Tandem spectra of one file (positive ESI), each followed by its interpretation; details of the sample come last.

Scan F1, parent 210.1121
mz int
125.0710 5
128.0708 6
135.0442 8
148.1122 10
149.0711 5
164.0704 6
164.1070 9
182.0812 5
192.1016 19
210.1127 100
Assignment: The ion is C11H16NO3+. (p = 0.99). RT = 0.9 min.
Annotated peaks: 128.0708 C6H10NO2+ (loss of C5H6O); 135.0442 C8H7O2+ (loss of C3H9NO); 148.1122 C10H14N+ (loss of CH2O3); 164.0704 C9H10NO2+ (loss of C2H6O); 164.1070 C10H14NO+ (loss of CH2O2); 182.0812 C9H12NO3+ (loss of C2H4); 192.1016 C11H14NO2+ (loss of H2O); 210.1127 C11H16NO3+ precursor

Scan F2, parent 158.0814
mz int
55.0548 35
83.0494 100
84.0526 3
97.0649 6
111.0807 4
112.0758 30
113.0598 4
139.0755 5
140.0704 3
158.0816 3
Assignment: Ion C7H12NO3+, likely [M+H]+ of C7H11NO3; structure open. (p = 0.87). RT = 0.7 min.
Annotated peaks: 55.0548 C4H7+; 83.0494 C5H7O+ (loss of C2H5NO2); 97.0649 C6H9O+ (loss of CH3NO2); 112.0758 C6H10NO+ (loss of CH2O2); 158.0816 C7H12NO3+ precursor

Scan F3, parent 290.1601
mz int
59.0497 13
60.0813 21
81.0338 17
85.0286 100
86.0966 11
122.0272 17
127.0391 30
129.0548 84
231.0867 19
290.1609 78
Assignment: [M+H]+ of CAR 6:1;O2, C13H23NO6 (rule-based lipid annotation). Only the carbons, unsaturation and extra oxygens of the chain are known. RT = 1.2 min.
Annotated peaks: 59.0497 C3H7O+; 60.0813 C3H10N+; 81.0338 C5H5O+; 85.0286 C4H5O2+; 86.0966 C5H12N+; 127.0391 C6H7O3+; 129.0548 C6H9O3+; 231.0867 C10H15O6+ (loss of C3H9N); 290.1609 C13H24NO6+ precursor

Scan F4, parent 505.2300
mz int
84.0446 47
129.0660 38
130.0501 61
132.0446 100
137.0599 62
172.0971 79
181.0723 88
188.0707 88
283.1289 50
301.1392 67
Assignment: Ion C24H33N4O8+, likely [M+H]+ of C24H32N4O8; structure open. Class: Carboxylic acids and derivatives. (p = 0.94). RT = 1.1 min.
Annotated peaks: 84.0446 C4H6NO+; 129.0660 C5H9N2O2+; 130.0501 C5H8NO3+; 132.0446 C8H6NO+; 137.0599 C8H9O2+; 172.0971 C8H14NO3+; 181.0723 C7H9N4O2+; 188.0707 C11H10NO2+; 283.1289 C13H19N2O5+; 301.1392 C13H21N2O6+

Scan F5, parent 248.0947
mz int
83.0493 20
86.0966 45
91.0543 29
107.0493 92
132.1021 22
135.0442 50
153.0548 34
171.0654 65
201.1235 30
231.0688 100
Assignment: The ion is C10H18NO4S+. (p = 0.97). RT = 1.1 min.
Annotated peaks: 83.0493 C5H7O+; 91.0543 C7H7+; 107.0493 C7H7O+; 135.0442 C8H7O2+; 153.0548 C8H9O3+ (loss of C2H9NOS); 171.0654 C8H11O4+ (loss of C2H7NS); 231.0688 C10H15O4S+ (loss of NH3)

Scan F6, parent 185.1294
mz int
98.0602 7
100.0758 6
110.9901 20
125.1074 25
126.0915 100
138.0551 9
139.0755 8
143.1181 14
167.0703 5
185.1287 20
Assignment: Ion C9H17N2O2+, likely [M+H]+ of C9H16N2O2; structure open. (p = 0.90). RT = 1.0 min.
Annotated peaks: 98.0602 C5H8NO+ (loss of C4H9NO); 100.0758 C5H10NO+ (loss of C4H7NO); 125.1074 C7H13N2+ (loss of C2H4O2); 126.0915 C7H12NO+ (loss of C2H5NO); 139.0755 C8H11O2+ (loss of CH6N2); 143.1181 C7H15N2O+ (loss of C2H2O); 185.1287 C9H17N2O2+ precursor

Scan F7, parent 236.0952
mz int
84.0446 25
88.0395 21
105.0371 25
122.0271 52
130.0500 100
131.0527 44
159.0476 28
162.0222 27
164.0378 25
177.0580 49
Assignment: Ion C9H18NO4S+, likely [M+H]+ of C9H17NO4S; structure open. (p = 0.98). RT = 1.1 min.
Structure candidates for C9H17NO4S [M+H]+, most likely first: 2-acetamido-3-(4-hydroxybutan-2-ylsulfanyl)propanoic acid, CC(=O)NC(CSC(C)CCO)C(=O)O 0.12; CC(=O)NC(CSCC(C)CO)C(=O)O 0.05; something else 0.83
Annotated peaks: 84.0446 C4H6NO+; 88.0395 C3H6NO2+; 105.0371 C4H9OS+; 122.0271 C3H8NO2S+; 130.0500 C5H8NO3+; 159.0476 C7H11O2S+ (loss of C2H7NO2); 162.0222 C5H8NO3S+ (loss of C4H10O); 164.0378 C5H10NO3S+ (loss of C4H8O); 177.0580 C7H13O3S+ (loss of C2H5NO)

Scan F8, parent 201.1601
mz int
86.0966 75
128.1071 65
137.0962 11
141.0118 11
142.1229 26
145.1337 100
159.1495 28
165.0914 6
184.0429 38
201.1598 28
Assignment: C10H20N2O2, [M+H]+: CCC(=O)NCCCCCNC(C)=O or an isomer (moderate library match). RT = 1.2 min.
Annotated peaks: 86.0966 C5H12N+; 128.1071 C7H14NO+ (loss of C3H7NO); 142.1229 C8H16NO+ (loss of C2H5NO); 145.1337 C7H17N2O+ (loss of C3H4O); 159.1495 C8H19N2O+ (loss of C2H2O); 201.1598 C10H21N2O2+ precursor

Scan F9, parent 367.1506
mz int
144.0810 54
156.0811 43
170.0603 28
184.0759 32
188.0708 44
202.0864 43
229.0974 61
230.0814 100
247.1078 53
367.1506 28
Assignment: C17H23N2O7+ fits the precursor and fragments; [M+H]+ of C17H22N2O7. Structure not assigned. RT = 0.6 min.
Annotated peaks: 144.0810 C10H10N+; 156.0811 C11H10N+; 170.0603 C11H8NO+; 184.0759 C12H10NO+; 188.0708 C11H10NO2+; 202.0864 C12H12NO2+; 229.0974 C13H13N2O2+; 230.0814 C13H12NO3+; 247.1078 C13H15N2O3+; 367.1506 C17H23N2O7+ precursor

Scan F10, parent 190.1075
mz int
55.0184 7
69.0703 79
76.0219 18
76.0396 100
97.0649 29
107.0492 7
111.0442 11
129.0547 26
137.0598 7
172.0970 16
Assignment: The ion is C8H16NO4+. (p = 1.00). RT = 0.7 min.
Annotated peaks: 55.0184 C3H3O+; 69.0703 C5H9+; 76.0396 C2H6NO2+; 97.0649 C6H9O+ (loss of C2H7NO3); 107.0492 C7H7O+ (loss of CH9NO3); 111.0442 C6H7O2+ (loss of C2H9NO2); 129.0547 C6H9O3+ (loss of C2H7NO); 137.0598 C8H9O2+ (loss of 2 H2O + NH3); 172.0970 C8H14NO3+ (loss of H2O)

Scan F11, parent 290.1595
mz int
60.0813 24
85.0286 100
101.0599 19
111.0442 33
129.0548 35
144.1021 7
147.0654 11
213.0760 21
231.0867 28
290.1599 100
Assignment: C13H23NO6, seen as [M+H]+: CAR 6:1;O2. Only the carbons, unsaturation and extra oxygens of the chain are known. RT = 0.6 min.
Annotated peaks: 60.0813 C3H10N+; 85.0286 C4H5O2+; 101.0599 C5H9O2+; 111.0442 C6H7O2+; 129.0548 C6H9O3+; 144.1021 C7H14NO2+; 213.0760 C10H13O5+ (loss of C3H11NO); 231.0867 C10H15O6+ (loss of C3H9N); 290.1599 C13H24NO6+ precursor

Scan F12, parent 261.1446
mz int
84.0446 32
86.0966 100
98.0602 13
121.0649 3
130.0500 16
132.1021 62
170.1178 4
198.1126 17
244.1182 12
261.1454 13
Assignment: Putatively gamma-Glutamylleucine (C11H20N2O5, [M+H]+): CC(C)CC(N=C(O)CCC(N)C(=O)O)C(=O)O Regioisomers cannot be ruled out by MS2. RT = 1.0 min.
Annotated peaks: 84.0446 C4H6NO+; 86.0966 C5H12N+; 130.0500 C5H8NO3+; 132.1021 C6H14NO2+; 170.1178 C9H16NO2+ (loss of C2H5NO3); 198.1126 C10H16NO3+ (loss of CH5NO2); 244.1182 C11H18NO5+ (loss of NH3); 261.1454 C11H21N2O5+ precursor

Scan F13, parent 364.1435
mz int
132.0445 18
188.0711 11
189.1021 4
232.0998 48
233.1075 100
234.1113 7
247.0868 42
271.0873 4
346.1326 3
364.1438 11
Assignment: Ion C24H18N3O+, likely [M+H]+ of C24H17N3O; structure open. (p = 0.98). RT = 1.2 min.
Annotated peaks: 132.0445 C8H6NO+; 232.0998 C16H12N2+•; 233.1075 C16H13N2+; 247.0868 C16H11N2O+; 364.1438 C24H18N3O+ precursor

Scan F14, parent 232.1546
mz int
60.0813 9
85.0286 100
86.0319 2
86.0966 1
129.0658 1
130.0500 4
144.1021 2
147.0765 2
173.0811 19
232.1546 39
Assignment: The ion is C11H22NO4+. (p = 1.00). RT = 0.9 min.
Annotated peaks: 60.0813 C3H10N+; 85.0286 C4H5O2+; 130.0500 C5H8NO3+; 173.0811 C8H13O4+ (loss of C3H9N); 232.1546 C11H22NO4+ precursor

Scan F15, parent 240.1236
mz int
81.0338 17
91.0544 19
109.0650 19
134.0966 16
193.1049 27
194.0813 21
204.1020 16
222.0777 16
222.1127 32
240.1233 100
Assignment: The ion is C12H18NO4+. (p = 0.93). RT = 0.7 min.
Structure candidates for C12H17NO4 [M+H]+, most likely first: CC12C(=O)N(CCO)C(=O)C1(C)C1CCC2O1 0.14; CC12C(=O)N(CCCO)C(=O)C1C1CCC2O1 0.07; something else 0.79
Annotated peaks: 81.0338 C5H5O+; 91.0544 C7H7+; 109.0650 C7H9O+; 134.0966 C9H12N+; 194.0813 C10H12NO3+ (loss of C2H6O); 204.1020 C12H14NO2+ (loss of 2 H2O); 222.1127 C12H16NO3+ (loss of H2O); 240.1233 C12H18NO4+ precursor

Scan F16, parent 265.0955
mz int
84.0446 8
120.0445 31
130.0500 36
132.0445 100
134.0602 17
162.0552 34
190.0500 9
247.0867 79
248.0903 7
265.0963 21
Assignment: Ion C16H13N2O2+, likely [M+H]+ of C16H12N2O2; structure open. (p = 0.99). RT = 1.2 min.
Structure candidates for C16H12N2O2 [M+H]+, most likely first: 2-(3-oxo-1,2-dihydroindol-2-yl)-1,2-dihydroindol-3-one, O=C1c2ccccc2NC1C1Nc2ccccc2C1=O 0.11; 1-(3-oxo-1,2-dihydroindol-2-yl)-2H-indol-3-one, O=C1CN(C2Nc3ccccc3C2=O)c2ccccc21 0.03; something else 0.86
Annotated peaks: 84.0446 C4H6NO+; 120.0445 C7H6NO+; 132.0445 C8H6NO+; 134.0602 C8H8NO+; 162.0552 C9H8NO2+; 247.0867 C16H11N2O+ (loss of H2O); 265.0963 C16H13N2O2+ precursor

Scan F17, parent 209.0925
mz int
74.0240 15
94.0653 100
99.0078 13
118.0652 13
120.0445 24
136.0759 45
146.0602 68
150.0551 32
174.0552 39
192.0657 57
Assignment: Neutral formula C10H12N2O3 ([M+H]+); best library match Kynurenine, SMILES c1(N)ccccc1C(=O)CC(N)C(=O)O. RT = 0.6 min.
Annotated peaks: 74.0240 C2H4NO2+; 94.0653 C6H8N+; 99.0078 C4H3O3+; 118.0652 C8H8N+ (loss of C2H5NO3); 120.0445 C7H6NO+ (loss of C3H7NO2); 136.0759 C8H10NO+ (loss of C2H3NO2); 146.0602 C9H8NO+ (loss of CH5NO2); 150.0551 C8H8NO2+ (loss of C2H5NO); 174.0552 C10H8NO2+ (loss of H2O + NH3); 192.0657 C10H10NO3+ (loss of NH3)

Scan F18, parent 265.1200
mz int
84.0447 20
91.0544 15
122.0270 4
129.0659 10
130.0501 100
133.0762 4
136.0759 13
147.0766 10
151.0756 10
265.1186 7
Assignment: [M+H]+, C13H16N2O4, NC(=O)CCC(NC(=O)Cc1ccccc1)C(=O)O, Phenylacetylglutamine [level 2]. RT = 0.8 min.
Annotated peaks: 84.0447 C4H6NO+; 91.0544 C7H7+ benzyl/tropylium; 129.0659 C5H9N2O2+; 130.0501 C5H8NO3+; 136.0759 C8H10NO+; 147.0766 C5H11N2O3+; 265.1186 C13H17N2O4+ precursor

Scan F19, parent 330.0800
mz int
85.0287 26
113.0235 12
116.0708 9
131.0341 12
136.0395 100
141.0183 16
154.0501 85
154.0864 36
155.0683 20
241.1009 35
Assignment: Ion C13H16NO9+, likely [M+H]+ of C13H15NO9; structure open. Class: Organooxygen compounds. (p = 0.93). RT = 0.9 min.
Annotated peaks: 85.0287 C4H5O2+; 113.0235 C5H5O3+; 116.0708 C5H10NO2+; 131.0341 C5H7O4+; 136.0395 C7H6NO2+; 141.0183 C6H5O4+; 154.0501 C7H8NO3+; 154.0864 C8H12NO2+

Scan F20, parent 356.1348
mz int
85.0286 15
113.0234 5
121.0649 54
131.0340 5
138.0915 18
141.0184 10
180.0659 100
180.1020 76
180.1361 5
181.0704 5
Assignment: Ion C16H22NO8+, likely [M+H]+ of C16H21NO8; structure open. (p = 0.95). RT = 0.8 min.
Structure candidates for C16H21NO8 [M+H]+, most likely first: CC(=O)NCCc1ccc(OC2OC(C(=O)O)C(O)C(O)C2O)cc1 (in silico) 0.21; something else 0.79
Annotated peaks: 85.0286 C4H5O2+; 113.0234 C5H5O3+; 121.0649 C8H9O+; 131.0340 C5H7O4+; 138.0915 C8H12NO+; 141.0184 C6H5O4+; 180.0659 C9H10NO3+; 180.1020 C10H14NO2+

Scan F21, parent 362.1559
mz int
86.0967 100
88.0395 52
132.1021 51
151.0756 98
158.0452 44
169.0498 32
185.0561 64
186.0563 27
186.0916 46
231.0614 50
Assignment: Ion C14H24N3O8+, likely [M+H]+ of C14H23N3O8; structure open. Class: Polypeptides. (p = 0.97). RT = 0.8 min.
Structure candidates for C14H23N3O8 [M+H]+, most likely first: Asp-Asp-Ile, CCC(C)C(NC(=O)C(CC(=O)O)NC(=O)C(N)CC(=O)O)C(=O)O 0.13; Asp-Asp-Leu, CC(C)CC(NC(=O)C(CC(=O)O)NC(=O)C(N)CC(=O)O)C(=O)O 0.11; something else 0.76
Annotated peaks: 86.0967 C5H12N+; 88.0395 C3H6NO2+; 132.1021 C6H14NO2+; 151.0756 C9H11O2+; 158.0452 C6H8NO4+; 169.0498 C8H9O4+; 185.0561 C7H9N2O4+; 186.0916 C12H12NO+; 231.0614 C8H11N2O6+

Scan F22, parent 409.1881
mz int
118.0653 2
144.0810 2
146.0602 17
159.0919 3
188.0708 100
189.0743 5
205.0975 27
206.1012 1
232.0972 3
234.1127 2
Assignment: The ion is C22H25N4O4+. (p = 0.99). RT = 1.2 min.
Structure candidates for C11H12N2O2 [2M+H]+, most likely first: Tryptophan, NC(Cc1c[nH]c2ccccc12)C(=O)O 0.30; something else 0.70
Annotated peaks: 146.0602 C9H8NO+; 188.0708 C11H10NO2+; 205.0975 C11H13N2O2+

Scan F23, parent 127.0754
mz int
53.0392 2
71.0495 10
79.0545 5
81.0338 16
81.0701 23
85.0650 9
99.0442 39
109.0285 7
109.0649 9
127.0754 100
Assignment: The ion is C7H11O2+. (p = 1.00). RT = 1.1 min.
Annotated peaks: 53.0392 C4H5+ (loss of C3H6O2); 71.0495 C4H7O+ (loss of C3H4O); 79.0545 C6H7+ (loss of CH4O2); 81.0338 C5H5O+ (loss of C2H6O); 81.0701 C6H9+ (loss of CH2O2); 85.0650 C5H9O+ (loss of C2H2O); 99.0442 C5H7O2+ (loss of C2H4); 109.0649 C7H9O+ (loss of H2O); 127.0754 C7H11O2+ precursor

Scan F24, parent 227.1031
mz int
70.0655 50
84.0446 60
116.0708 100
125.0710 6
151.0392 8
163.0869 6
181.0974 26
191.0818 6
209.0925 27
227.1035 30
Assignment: Putatively PyroGlu-Pro (C10H14N2O4, [M+H]+): O=C1CCC(C(=O)N2CCCC2C(=O)O)N1 Regioisomers cannot be ruled out by MS2. RT = 0.6 min.
Annotated peaks: 70.0655 C4H8N+ pyrrolinium (proline/pyrrolidine immonium); 84.0446 C4H6NO+; 116.0708 C5H10NO2+; 125.0710 C6H9N2O+; 181.0974 C9H13N2O2+ (loss of CH2O2); 209.0925 C10H13N2O3+ (loss of H2O); 227.1035 C10H15N2O4+ precursor

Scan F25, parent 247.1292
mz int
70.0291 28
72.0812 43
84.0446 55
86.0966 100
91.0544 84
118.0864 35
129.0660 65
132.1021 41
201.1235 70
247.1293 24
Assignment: Ion C10H19N2O5+, likely [M+H]+ of C10H18N2O5; structure open. (p = 0.99). RT = 0.6 min.
Structure candidates for C10H18N2O5 [M+H]+, most likely first: Asp-Ile, CCC(C)C(NC(=O)C(N)CC(=O)O)C(=O)O 0.07; beta-Asp-Ile, CCC(C)C(NC(=O)CC(N)C(=O)O)C(=O)O 0.03; beta-Aspartylleucine, CC(C)CC(NC(=O)CC(N)C(=O)O)C(=O)O 0.03; something else 0.87
Annotated peaks: 70.0291 C3H4NO+; 72.0812 C4H10N+; 84.0446 C4H6NO+; 86.0966 C5H12N+; 91.0544 C7H7+; 118.0864 C5H12NO2+; 129.0660 C5H9N2O2+; 132.1021 C6H14NO2+; 201.1235 C9H17N2O3+ (loss of CH2O2); 247.1293 C10H19N2O5+ precursor

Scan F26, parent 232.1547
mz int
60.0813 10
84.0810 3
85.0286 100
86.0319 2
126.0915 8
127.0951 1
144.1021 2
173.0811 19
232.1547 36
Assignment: acylcarnitine; CAR 4:0; C11H21NO4; [M+H]+. Branching and the place of the chain on the backbone are not determined. RT = 0.6 min.
Annotated peaks: 60.0813 C3H10N+; 85.0286 C4H5O2+; 126.0915 C7H12NO+; 173.0811 C8H13O4+ (loss of C3H9N); 232.1547 C11H22NO4+ precursor

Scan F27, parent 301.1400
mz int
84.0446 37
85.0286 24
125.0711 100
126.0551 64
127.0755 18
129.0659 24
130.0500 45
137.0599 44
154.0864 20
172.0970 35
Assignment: Ion C13H21N2O6+, likely [M+H]+ of C13H20N2O6; structure open. Class: Carboxylic acids and derivatives. (p = 0.91). RT = 0.7 min.
Annotated peaks: 84.0446 C4H6NO+; 85.0286 C4H5O2+; 125.0711 C6H9N2O+; 126.0551 C6H8NO2+; 129.0659 C5H9N2O2+; 130.0500 C5H8NO3+; 137.0599 C8H9O2+; 154.0864 C8H12NO2+; 172.0970 C8H14NO3+

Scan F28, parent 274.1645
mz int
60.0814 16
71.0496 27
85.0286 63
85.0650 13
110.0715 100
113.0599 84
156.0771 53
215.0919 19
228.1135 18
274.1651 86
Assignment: Lipid: CAR 6:1;O (C13H23NO5, [M+H]+). RT = 0.6 min.
Annotated peaks: 60.0814 C3H10N+; 71.0496 C4H7O+; 85.0286 C4H5O2+; 85.0650 C5H9O+; 113.0599 C6H9O2+; 215.0919 C10H15O5+ (loss of C3H9N); 274.1651 C13H24NO5+ precursor

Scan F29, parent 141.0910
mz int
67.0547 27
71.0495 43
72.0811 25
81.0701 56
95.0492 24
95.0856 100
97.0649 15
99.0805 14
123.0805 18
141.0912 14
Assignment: The ion is C8H13O2+. (p = 1.00). RT = 1.2 min.
Annotated peaks: 67.0547 C5H7+ (loss of C3H6O2); 71.0495 C4H7O+ (loss of C4H6O); 81.0701 C6H9+ (loss of C2H4O2); 95.0492 C6H7O+ (loss of C2H6O); 95.0856 C7H11+ (loss of CH2O2); 97.0649 C6H9O+ (loss of C2H4O); 99.0805 C6H11O+ (loss of C2H2O); 123.0805 C8H11O+ (loss of H2O); 141.0912 C8H13O2+ precursor

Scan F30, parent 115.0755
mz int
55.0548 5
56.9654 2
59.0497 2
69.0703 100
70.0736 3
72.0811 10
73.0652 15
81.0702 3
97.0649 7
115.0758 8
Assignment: Ion C6H11O2+, likely [M+H]+ of C6H10O2; structure open. (p = 0.96). RT = 0.9 min.
Annotated peaks: 55.0548 C4H7+ (loss of C2H4O2); 69.0703 C5H9+ (loss of CH2O2); 73.0652 C4H9O+ (loss of C2H2O); 97.0649 C6H9O+ (loss of H2O); 115.0758 C6H11O2+ precursor

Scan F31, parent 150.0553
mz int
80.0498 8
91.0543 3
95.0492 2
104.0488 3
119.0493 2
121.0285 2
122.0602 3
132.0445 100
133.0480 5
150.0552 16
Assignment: The ion is C8H8NO2+. (p = 1.00). RT = 0.9 min.
Annotated peaks: 80.0498 C5H6N+ (loss of C3H2O2); 132.0445 C8H6NO+ (loss of H2O); 150.0552 C8H8NO2+ precursor

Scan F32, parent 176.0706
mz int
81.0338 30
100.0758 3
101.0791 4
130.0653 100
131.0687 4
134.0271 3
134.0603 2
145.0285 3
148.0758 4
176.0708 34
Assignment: The ion is C10H10NO2+. (p = 0.99). RT = 1.1 min.
Annotated peaks: 81.0338 C5H5O+ (loss of C5H5NO); 130.0653 C9H8N+ (loss of CH2O2); 176.0708 C10H10NO2+ precursor

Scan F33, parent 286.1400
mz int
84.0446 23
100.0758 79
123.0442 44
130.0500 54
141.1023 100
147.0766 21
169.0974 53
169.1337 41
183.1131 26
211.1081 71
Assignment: Ion C12H20N3O5+, likely [M+H]+ of C12H19N3O5; structure open. Class: Carboxylic acids and derivatives. (p = 0.80). RT = 0.7 min.
Annotated peaks: 84.0446 C4H6NO+; 100.0758 C5H10NO+; 123.0442 C7H7O2+; 130.0500 C5H8NO3+; 141.1023 C7H13N2O+; 147.0766 C5H11N2O3+; 169.0974 C8H13N2O2+; 169.1337 C9H17N2O+; 183.1131 C9H15N2O2+; 211.1081 C10H15N2O3+ (loss of C2H5NO2)

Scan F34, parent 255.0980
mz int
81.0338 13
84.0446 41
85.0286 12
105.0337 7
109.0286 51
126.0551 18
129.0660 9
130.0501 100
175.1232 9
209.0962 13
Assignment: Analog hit: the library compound | CC=CC=CC(=O)NC(CCC(N)=O)C(=O)O | [M+H]+ | delta +13.9793 | +O -H2. Ion C11H15N2O5+, neutral C11H14N2O5. Likely change: CH2 oxidized to a carbonyl. Treat the relationship as a lead only. RT = 0.7 min.
Annotated peaks: 81.0338 C5H5O+; 84.0446 C4H6NO+; 85.0286 C4H5O2+; 105.0337 C7H5O+; 109.0286 C6H5O2+; 126.0551 C6H8NO2+; 129.0660 C5H9N2O2+; 130.0501 C5H8NO3+

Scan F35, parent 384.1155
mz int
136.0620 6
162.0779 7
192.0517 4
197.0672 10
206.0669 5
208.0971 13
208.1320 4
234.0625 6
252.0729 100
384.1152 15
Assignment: C14H17N5O8, [M+H]+: S-N6-succinyladenosine or an isomer (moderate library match). C(C(=O)O)C(Nc1ncnc2c1ncn2C1OC(CO)C(O)C1O)C(=O)O. RT = 0.8 min.
Annotated peaks: 136.0620 C5H6N5+; 162.0779 C7H8N5+; 192.0517 C7H6N5O2+; 234.0625 C9H8N5O3+; 252.0729 C9H10N5O4+; 384.1152 C14H18N5O8+ precursor

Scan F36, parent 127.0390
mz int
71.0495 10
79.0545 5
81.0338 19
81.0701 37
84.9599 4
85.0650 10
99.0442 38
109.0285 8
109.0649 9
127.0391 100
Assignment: The ion is C6H7O3+. (p = 1.00). RT = 0.9 min.
Annotated peaks: 71.0495 C4H7O+ (loss of C2O2); 81.0338 C5H5O+ (loss of CH2O2); 99.0442 C5H7O2+ (loss of CO); 109.0285 C6H5O2+ (loss of H2O); 127.0391 C6H7O3+ precursor

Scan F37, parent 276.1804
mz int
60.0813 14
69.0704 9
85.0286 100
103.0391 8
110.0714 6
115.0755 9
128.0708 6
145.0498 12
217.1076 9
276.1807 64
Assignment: [M+H]+ of CAR 6:0;O, C13H25NO5 (rule-based lipid annotation). RT = 0.8 min.
Annotated peaks: 60.0813 C3H10N+; 69.0704 C5H9+; 85.0286 C4H5O2+; 103.0391 C4H7O3+; 115.0755 C6H11O2+; 128.0708 C6H10NO2+; 145.0498 C6H9O4+; 217.1076 C10H17O5+ (loss of C3H9N); 276.1807 C13H26NO5+ precursor

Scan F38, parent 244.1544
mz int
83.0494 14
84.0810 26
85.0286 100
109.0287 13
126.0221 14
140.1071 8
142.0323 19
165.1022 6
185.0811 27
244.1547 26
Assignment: [M+H]+ of CAR 5:1, C12H21NO4 (rule-based lipid annotation). RT = 1.0 min.
Annotated peaks: 83.0494 C5H7O+; 84.0810 C5H10N+; 85.0286 C4H5O2+; 109.0287 C6H5O2+; 140.1071 C8H14NO+; 185.0811 C9H13O4+ (loss of C3H9N); 244.1547 C12H22NO4+ precursor

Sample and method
Source: Homo sapiens
Mass spectrometer: Q Exactive
Preparation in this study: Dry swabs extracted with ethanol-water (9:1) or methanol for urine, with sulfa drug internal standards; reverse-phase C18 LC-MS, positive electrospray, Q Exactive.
Extract: methanol
Material: urine
Method: C18 positive ESI, Q Exactive
Clinical group: healthy
Study: Amerindians UrbanizationGradient
